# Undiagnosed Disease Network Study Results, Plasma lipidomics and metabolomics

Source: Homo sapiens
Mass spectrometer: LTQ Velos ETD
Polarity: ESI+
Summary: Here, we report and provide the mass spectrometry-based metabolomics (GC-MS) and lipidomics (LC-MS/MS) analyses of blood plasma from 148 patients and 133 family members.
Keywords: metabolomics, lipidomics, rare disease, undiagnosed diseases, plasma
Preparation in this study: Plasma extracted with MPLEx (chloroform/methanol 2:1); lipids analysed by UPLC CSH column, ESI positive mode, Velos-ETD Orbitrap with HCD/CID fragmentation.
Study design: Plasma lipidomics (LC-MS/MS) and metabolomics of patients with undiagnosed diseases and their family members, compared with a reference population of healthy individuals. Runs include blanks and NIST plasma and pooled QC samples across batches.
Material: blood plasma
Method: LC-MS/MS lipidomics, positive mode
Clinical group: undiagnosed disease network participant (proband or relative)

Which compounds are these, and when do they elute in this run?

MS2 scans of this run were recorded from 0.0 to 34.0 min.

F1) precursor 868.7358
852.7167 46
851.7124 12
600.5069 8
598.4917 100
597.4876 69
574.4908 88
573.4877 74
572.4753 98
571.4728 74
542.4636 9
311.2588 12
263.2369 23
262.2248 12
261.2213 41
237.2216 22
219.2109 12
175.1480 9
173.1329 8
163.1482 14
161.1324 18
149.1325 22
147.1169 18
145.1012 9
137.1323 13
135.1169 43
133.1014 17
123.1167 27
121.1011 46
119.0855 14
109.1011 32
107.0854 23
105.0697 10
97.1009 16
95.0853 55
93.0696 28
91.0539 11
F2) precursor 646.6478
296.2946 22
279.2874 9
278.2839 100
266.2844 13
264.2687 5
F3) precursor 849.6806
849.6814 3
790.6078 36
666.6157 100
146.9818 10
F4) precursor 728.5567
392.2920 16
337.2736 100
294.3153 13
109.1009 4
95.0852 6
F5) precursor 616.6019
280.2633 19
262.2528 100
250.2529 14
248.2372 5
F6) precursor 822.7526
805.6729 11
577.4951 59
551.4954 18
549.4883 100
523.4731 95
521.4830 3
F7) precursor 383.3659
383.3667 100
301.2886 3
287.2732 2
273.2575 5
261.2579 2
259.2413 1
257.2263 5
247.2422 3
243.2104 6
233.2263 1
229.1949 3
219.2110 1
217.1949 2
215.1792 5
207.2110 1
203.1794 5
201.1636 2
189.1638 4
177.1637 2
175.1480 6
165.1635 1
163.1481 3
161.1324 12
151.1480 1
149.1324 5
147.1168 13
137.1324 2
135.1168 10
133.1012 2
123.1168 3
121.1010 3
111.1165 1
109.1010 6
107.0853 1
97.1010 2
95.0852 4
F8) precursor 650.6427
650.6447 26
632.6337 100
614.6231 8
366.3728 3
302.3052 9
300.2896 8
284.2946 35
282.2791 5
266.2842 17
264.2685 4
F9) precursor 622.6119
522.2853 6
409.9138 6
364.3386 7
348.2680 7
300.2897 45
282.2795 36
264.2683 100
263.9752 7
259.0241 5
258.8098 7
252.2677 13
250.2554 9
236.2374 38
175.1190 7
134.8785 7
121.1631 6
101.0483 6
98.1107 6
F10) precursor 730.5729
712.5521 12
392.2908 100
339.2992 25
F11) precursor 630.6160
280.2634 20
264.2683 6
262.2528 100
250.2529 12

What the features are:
F1 (868.7358): Level 3: TG 52:6 | C55H94O6 | [M+NH4]+. Sum composition; the individual chains are not resolved. Eluted at 26.22 min.
Fragment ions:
- 91.0539 = C7H7+
- 93.0696 = C7H9+
- 95.0853 = C7H11+
- 97.1009 = C7H13+
- 105.0697 = C8H9+
- 107.0854 = C8H11+
- 109.1011 = C8H13+
- 119.0855 = C9H11+
- 121.1011 = C9H13+
- 123.1167 = C9H15+
- 133.1014 = C10H13+
- 135.1169 = C10H15+
- 137.1323 = C10H17+
- 145.1012 = C11H13+
- 147.1169 = C11H15+
- 149.1325 = C11H17+
- 161.1324 = C12H17+
- 163.1482 = C12H19+
- 173.1329 = C13H17+
- 175.1480 = C13H19+
- 219.2109 = C16H27+
- 237.2216 = C16H29O+
- 261.2213 = C18H29O+
- 263.2369 = C18H31O+
- 311.2588 = C19H35O3+
- 571.4728 = C37H63O4+
- 573.4877 = C37H65O4+
- 597.4876 = C39H65O4+
- 851.7124 = C55H95O6+
- 852.7167 = C55H96O6+•
F2 (646.6478): The ion is C43H84NO2+. Eluted at 25.46 min.
Fragment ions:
- 264.2687 = C18H34N+
- 266.2844 = C18H36N+
- 278.2839 = C19H36N+
- 296.2946 = C19H38NO+
F3 (849.6806): Lipid SM 43:2;O2 (C48H95N2O6P, [M+Na]+); chains and positions are not fixed. Eluted at 23.54 min.
Fragment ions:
- 146.9818 = C2H5NaO4P+
- 790.6078 = C45H86NNaO6P+
- 849.6814 = C48H95N2NaO6P+ (precursor)
F4 (728.5567): The ion is C41H79NO7P+. (p = 1.00). Eluted at 22.03 min.
Fragment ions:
- 95.0852 = C7H11+
- 109.1009 = C8H13+
- 294.3153 = C20H40N+
- 337.2736 = C21H37O3+
- 392.2920 = C20H43NO4P+
F5 (616.6019): The ion is C41H78NO2+. (p = 0.99). Eluted at 24.20 min.
Fragment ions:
- 248.2372 = C17H30N+
- 250.2529 = C17H32N+
- 262.2528 = C18H32N+
- 280.2633 = C18H34NO+
F6 (822.7526): Ion C51H100NO6+, likely [M+NH4]+ of C51H96O6; structure open. Likely class: Glycerolipids. Eluted at 27.59 min.
Fragment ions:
- 523.4731 = C33H63O4+
- 549.4883 = C35H65O4+
F7 (383.3659): The ion is C28H47+. (p = 1.00). Eluted at 28.59 min.
Fragment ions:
- 95.0852 = C7H11+
- 97.1010 = C7H13+
- 107.0853 = C8H11+
- 109.1010 = C8H13+
- 111.1165 = C8H15+
- 121.1010 = C9H13+
- 123.1168 = C9H15+
- 133.1012 = C10H13+
- 135.1168 = C10H15+
- 137.1324 = C10H17+
- 147.1168 = C11H15+
- 149.1324 = C11H17+
- 151.1480 = C11H19+
- 161.1324 = C12H17+
- 163.1481 = C12H19+
- 165.1635 = C12H21+
- 175.1480 = C13H19+
- 177.1637 = C13H21+
- 189.1638 = C14H21+
- 201.1636 = C15H21+
- 203.1794 = C15H23+
- 207.2110 = C15H27+
- 215.1792 = C16H23+
- 217.1949 = C16H25+
- 219.2110 = C16H27+
- 229.1949 = C17H25+
- 233.2263 = C17H29+
- 243.2104 = C18H27+
- 247.2422 = C18H31+
- 257.2263 = C19H29+
- 259.2413 = C19H31+
- 261.2579 = C19H33+
- 273.2575 = C20H33+
- 287.2732 = C21H35+
- 301.2886 = C22H37+
- 383.3667 = C28H47+ (precursor)
F8 (650.6427): The ion is C42H84NO3+. Eluted at 24.73 min.
Fragment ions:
- 264.2685 = C18H34N+
- 266.2842 = C18H36N+
- 282.2791 = C18H36NO+
- 284.2946 = C18H38NO+
- 300.2896 = C18H38NO2+
- 302.3052 = C18H40NO2+
- 614.6231 = C42H80NO+
- 632.6337 = C42H82NO2+
- 650.6447 = C42H84NO3+ (precursor)
F9 (622.6119): Level 3: Cer 40:1;O2 | C40H79NO3 | [M+H]+. Eluted at 24.48 min.
Fragment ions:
- 236.2374 = C16H30N+
- 252.2677 = C17H34N+
- 264.2683 = C18H34N+
- 282.2795 = C18H36NO+
- 300.2897 = C18H38NO2+
F10 (730.5729): The ion is C41H81NO7P+. (p = 0.97). Eluted at 22.95 min.
Fragment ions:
- 392.2908 = C20H43NO4P+
F11 (630.6160): The ion is C42H80NO2+. Likely class: Fatty Acyls. (p = 1.00). Eluted at 24.69 min.
Fragment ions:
- 250.2529 = C17H32N+
- 262.2528 = C18H32N+
- 264.2683 = C18H34N+
- 280.2634 = C18H34NO+
